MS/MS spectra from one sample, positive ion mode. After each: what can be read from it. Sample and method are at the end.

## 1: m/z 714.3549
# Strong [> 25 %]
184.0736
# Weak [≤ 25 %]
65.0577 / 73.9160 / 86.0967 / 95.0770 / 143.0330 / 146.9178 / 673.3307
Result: No annotation. Elutes at 8.2 min.

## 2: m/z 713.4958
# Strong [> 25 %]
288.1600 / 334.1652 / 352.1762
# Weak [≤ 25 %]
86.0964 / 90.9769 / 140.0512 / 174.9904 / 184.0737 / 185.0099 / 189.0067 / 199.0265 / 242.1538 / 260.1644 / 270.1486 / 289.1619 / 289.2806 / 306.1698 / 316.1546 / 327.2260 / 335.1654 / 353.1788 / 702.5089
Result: Not annotated. Elutes at 8.3 min.

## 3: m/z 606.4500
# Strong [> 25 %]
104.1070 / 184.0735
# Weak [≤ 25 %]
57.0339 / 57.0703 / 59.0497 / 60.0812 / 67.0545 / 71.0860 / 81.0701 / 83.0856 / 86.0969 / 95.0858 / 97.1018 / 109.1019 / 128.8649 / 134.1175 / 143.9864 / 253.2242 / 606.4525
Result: lysophosphatidylcholine; LPC 24:1; C32H64NO7P; [M+H]+. Elutes at 8.3 min.
Fragment ions: m/z 57.0703 C4H9+ | m/z 60.0812 C3H10N+ | m/z 67.0545 C5H7+ | m/z 81.0701 C6H9+ | m/z 83.0856 C6H11+ | m/z 86.0969 C5H12N+ | m/z 95.0858 C7H11+ | m/z 104.1070 C5H14NO+ | m/z 184.0735 C5H15NO4P+ | m/z 606.4525 precursor

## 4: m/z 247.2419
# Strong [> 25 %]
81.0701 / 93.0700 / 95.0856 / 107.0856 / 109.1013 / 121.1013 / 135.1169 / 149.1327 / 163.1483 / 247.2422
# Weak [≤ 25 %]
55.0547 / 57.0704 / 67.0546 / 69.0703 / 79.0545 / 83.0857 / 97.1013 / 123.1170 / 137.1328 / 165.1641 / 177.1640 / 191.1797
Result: The ion is C18H31+. Confidence 1.00. Elutes at 8.3 min.
Fragment ions: m/z 55.0547 C4H7+ | m/z 57.0704 C4H9+ | m/z 67.0546 C5H7+ | m/z 69.0703 C5H9+ | m/z 79.0545 C6H7+ | m/z 81.0701 C6H9+ | m/z 83.0857 C6H11+ | m/z 93.0700 C7H9+ | m/z 95.0856 C7H11+ | m/z 97.1013 C7H13+ | m/z 107.0856 C8H11+ | m/z 109.1013 C8H13+ | m/z 121.1013 C9H13+ | m/z 123.1170 C9H15+ | m/z 135.1169 C10H15+ | m/z 137.1328 C10H17+ | m/z 149.1327 C11H17+ (C7H14 lost) | m/z 163.1483 C12H19+ (C6H12 lost) | m/z 165.1641 C12H21+ (C6H10 lost) | m/z 177.1640 C13H21+ (C5H10 lost) | m/z 191.1797 C14H23+ (C4H8 lost) | m/z 247.2422 precursor

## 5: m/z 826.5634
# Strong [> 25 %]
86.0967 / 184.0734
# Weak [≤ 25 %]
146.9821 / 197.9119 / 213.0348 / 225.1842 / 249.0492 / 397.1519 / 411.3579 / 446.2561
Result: Unassigned. Elutes at 8.4 min.

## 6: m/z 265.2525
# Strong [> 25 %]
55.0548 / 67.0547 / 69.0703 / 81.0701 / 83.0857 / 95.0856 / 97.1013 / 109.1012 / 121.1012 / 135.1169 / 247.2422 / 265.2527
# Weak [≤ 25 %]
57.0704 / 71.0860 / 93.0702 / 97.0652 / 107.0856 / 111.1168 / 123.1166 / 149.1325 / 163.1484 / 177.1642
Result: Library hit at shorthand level: FA 18:1 | C18H34O2 | [M+H-H2O]+. Elutes at 8.2 min.
Fragment ions: m/z 55.0548 C4H7+ | m/z 57.0704 C4H9+ | m/z 67.0547 C5H7+ | m/z 69.0703 C5H9+ | m/z 71.0860 C5H11+ | m/z 81.0701 C6H9+ | m/z 83.0857 C6H11+ | m/z 93.0702 C7H9+ | m/z 95.0856 C7H11+ | m/z 97.0652 C6H9O+ | m/z 97.1013 C7H13+ | m/z 107.0856 C8H11+ | m/z 109.1012 C8H13+ | m/z 111.1168 C8H15+ | m/z 121.1012 C9H13+ | m/z 123.1166 C9H15+ | m/z 135.1169 C10H15+ | m/z 149.1325 C11H17+ | m/z 163.1484 C12H19+ | m/z 177.1642 C13H21+ (C5H12O lost) | m/z 247.2422 C18H31+ (H2O lost) | m/z 265.2527 precursor

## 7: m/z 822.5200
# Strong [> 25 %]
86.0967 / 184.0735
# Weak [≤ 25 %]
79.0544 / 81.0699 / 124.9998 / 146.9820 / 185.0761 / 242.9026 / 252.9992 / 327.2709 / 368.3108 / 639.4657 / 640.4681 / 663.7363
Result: Not annotated. Elutes at 8.2 min.

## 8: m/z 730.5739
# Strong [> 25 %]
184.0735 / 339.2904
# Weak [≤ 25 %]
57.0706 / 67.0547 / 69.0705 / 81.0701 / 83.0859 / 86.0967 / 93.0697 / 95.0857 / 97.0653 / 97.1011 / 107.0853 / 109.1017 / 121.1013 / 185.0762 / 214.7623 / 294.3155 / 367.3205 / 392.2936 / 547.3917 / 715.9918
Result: The ion is C41H81NO7P+. Confidence 0.99. Elutes at 8.1 min.
Fragment ions: m/z 57.0706 C4H9+ | m/z 69.0705 C5H9+ | m/z 81.0701 C6H9+ | m/z 83.0859 C6H11+ | m/z 86.0967 C5H12N+ | m/z 93.0697 C7H9+ | m/z 95.0857 C7H11+ | m/z 97.0653 C6H9O+ | m/z 97.1011 C7H13+ | m/z 107.0853 C8H11+ | m/z 121.1013 C9H13+ | m/z 184.0735 C5H15NO4P+ | m/z 294.3155 C20H40N+ | m/z 339.2904 C21H39O3+ | m/z 367.3205 C23H43O3+

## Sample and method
Sample origin: Mus musculus
MS platform: Q Exactive
Preparation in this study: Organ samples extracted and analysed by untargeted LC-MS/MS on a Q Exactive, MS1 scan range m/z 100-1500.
This injection: material: thymus; sex: female
Title: ABX 3D Mouse Plates 22-28
